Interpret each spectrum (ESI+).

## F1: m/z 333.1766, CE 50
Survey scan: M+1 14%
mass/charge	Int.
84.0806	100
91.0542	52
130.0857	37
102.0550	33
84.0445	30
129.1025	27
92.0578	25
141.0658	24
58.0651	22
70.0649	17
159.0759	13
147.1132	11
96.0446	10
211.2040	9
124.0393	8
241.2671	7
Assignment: Ion C13H25N4O6+, likely [M+H]+ of C13H24N4O6; structure open. Class: Polypeptides. RT 14.4 min.

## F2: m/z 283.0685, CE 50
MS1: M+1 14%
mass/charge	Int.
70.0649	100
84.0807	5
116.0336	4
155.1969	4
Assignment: Ion formula C10H16KN2O5+; adduct and structure open. This ion alone may not settle the call. RT 13.8 min.

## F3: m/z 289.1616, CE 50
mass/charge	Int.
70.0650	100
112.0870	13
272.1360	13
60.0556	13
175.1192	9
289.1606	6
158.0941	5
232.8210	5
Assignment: Ion C10H21N6O4+, likely [M+H]+ of C10H20N6O4; structure open. Class: Carboxylic acids and derivatives. RT 14.9 min.

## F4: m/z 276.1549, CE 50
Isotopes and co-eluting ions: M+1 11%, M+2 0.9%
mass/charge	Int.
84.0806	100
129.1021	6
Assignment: Ion formula C11H22N3O5+; adduct and structure open. Class: Carboxylic acids and derivatives. RT 14.5 min.

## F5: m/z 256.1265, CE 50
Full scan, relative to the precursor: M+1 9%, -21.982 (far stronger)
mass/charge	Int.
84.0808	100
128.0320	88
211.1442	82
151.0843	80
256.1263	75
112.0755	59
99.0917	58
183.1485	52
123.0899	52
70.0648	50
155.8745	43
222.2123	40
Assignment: Ion C9H19N3NaO4+, likely [M+Na]+ of C9H19N3O4; structure open. Class: Carboxylic acids and derivatives. This ion alone may not settle the call. RT 14.9 min.

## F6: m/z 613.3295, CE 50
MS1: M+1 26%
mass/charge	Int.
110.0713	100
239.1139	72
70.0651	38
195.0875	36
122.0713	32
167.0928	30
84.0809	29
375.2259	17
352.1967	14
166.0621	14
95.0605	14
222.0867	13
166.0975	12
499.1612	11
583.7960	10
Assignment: Ion C26H45N8O9+, likely [M+H]+ of C26H44N8O9; structure open. Class: Polypeptides. RT 14.7 min.

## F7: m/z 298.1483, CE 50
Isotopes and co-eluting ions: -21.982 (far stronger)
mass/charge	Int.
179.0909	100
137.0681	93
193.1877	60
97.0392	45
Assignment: Ion C10H21N5NaO4+, likely [M+Na]+ of C10H21N5O4; structure open. Class: Carboxylic acids and derivatives. This ion alone may not settle the call. RT 13.9 min.

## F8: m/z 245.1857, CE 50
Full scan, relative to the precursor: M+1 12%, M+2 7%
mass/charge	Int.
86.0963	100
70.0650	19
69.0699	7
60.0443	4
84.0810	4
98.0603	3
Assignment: Formula C12H24N2O3, ion [M+H]+. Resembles H-Leu-Ile-OH (CCC(C)C(NC(=O)C(N)CC(C)C)C(=O)O) but not peak for peak; possibly an isomer. Class: Organic acids and derivatives > Carboxylic acids and derivatives. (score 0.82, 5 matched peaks). RT 14.4 min.

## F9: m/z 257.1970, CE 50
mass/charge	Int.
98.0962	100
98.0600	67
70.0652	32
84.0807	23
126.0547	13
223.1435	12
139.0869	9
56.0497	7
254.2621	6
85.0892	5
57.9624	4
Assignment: Ion formula C12H25N4O2+; adduct and structure open. Class: Carboxylic acids and derivatives. RT 15.1 min.

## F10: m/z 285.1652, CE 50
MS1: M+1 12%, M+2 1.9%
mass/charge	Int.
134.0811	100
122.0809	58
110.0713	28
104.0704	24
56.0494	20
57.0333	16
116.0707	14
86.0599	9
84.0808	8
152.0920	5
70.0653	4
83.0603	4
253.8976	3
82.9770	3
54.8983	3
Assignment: Ion C10H25N2O7+, likely [M+H]+ of C10H24N2O7; structure open. RT 14.4 min.
Possible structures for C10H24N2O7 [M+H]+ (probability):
OCC(CO)(CO)NCOCNC(CO)(CO)CO (in silico) 0.13
not listed 0.87

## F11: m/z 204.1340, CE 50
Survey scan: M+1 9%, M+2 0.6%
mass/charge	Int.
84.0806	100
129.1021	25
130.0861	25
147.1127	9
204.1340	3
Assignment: Level 3: related to the [M+H]+ ion of N2-Formyl Lysine, NCCCCC(N=CO)C(=O)O, with +CH3N (+29.0265 Da). Ion C8H18N3O3+, neutral C8H17N3O3. RT 14.3 min.

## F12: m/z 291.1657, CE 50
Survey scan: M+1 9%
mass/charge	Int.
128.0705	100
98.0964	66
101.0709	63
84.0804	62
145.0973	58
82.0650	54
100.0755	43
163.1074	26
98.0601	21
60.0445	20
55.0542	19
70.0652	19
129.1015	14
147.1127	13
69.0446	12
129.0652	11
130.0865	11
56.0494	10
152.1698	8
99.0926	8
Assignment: Ion C11H23N4O5+, likely [M+H]+ of C11H22N4O5; structure open. Class: Carboxylic acids and derivatives. RT 14.7 min.

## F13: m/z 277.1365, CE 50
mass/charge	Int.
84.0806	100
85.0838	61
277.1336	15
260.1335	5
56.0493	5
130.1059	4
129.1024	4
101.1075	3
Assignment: Ion C9H22N2NaO6+, likely [M+Na]+ of C9H22N2O6; structure open. This ion alone may not settle the call. RT 15.1 min.

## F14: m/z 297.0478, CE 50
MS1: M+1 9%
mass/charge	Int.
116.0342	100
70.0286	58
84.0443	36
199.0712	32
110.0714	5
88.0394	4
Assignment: Best ion formula, uncertain: C8H14N2O8P+. RT 14.4 min.
Possible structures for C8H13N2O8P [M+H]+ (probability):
O=C1CCC(C(=O)NC(COP(=O)(O)O)C(=O)O)N1 (in silico) 0.16
not listed 0.84

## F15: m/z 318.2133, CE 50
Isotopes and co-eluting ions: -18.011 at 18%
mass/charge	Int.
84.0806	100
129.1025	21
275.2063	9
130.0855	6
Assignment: Ion formula C13H28N5O4+; adduct and structure open. This ion alone may not settle the call. RT 13.8 min.

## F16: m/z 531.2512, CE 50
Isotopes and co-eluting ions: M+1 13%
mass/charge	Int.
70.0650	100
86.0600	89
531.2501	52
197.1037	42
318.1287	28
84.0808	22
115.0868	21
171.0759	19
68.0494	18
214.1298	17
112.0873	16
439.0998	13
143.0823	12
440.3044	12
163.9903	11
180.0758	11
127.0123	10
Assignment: Ion C20H35N8O9+, likely [M+H]+ of C20H34N8O9; structure open. Class: Carboxylic acids and derivatives. RT 14.3 min.

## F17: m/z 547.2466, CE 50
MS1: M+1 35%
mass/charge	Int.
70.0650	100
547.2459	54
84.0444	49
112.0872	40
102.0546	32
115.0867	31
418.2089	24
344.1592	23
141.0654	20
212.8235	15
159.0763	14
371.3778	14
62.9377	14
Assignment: Ion C20H35N8O10+, likely [M+H]+ of C20H34N8O10; structure open. RT 14.6 min.

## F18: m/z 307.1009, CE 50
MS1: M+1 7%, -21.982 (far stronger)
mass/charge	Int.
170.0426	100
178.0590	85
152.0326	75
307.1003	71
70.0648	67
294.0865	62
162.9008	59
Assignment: Ion C11H16N4NaO5+, likely [M+Na]+ of C11H16N4O5; structure open. Class: Carboxylic acids and derivatives. RT 13.5 min.
Possible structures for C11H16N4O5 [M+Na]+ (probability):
gamma-Glu-His, NC(CCC(=O)NC(Cc1cnc[nH]1)C(=O)O)C(=O)O 0.10
Histidylglutamic acid, NC(Cc1c[nH]cn1)C(=O)NC(CCC(=O)O)C(=O)O 0.05
not listed 0.85

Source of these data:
Sample origin: Escherichia coli
MS platform: Thermo Orbitrap Exploris 240
Sample metadata: treatment: untreated growth control; strain: clinical isolate; time: 2 h; material: culture supernatant; timepoint: 2h
Title: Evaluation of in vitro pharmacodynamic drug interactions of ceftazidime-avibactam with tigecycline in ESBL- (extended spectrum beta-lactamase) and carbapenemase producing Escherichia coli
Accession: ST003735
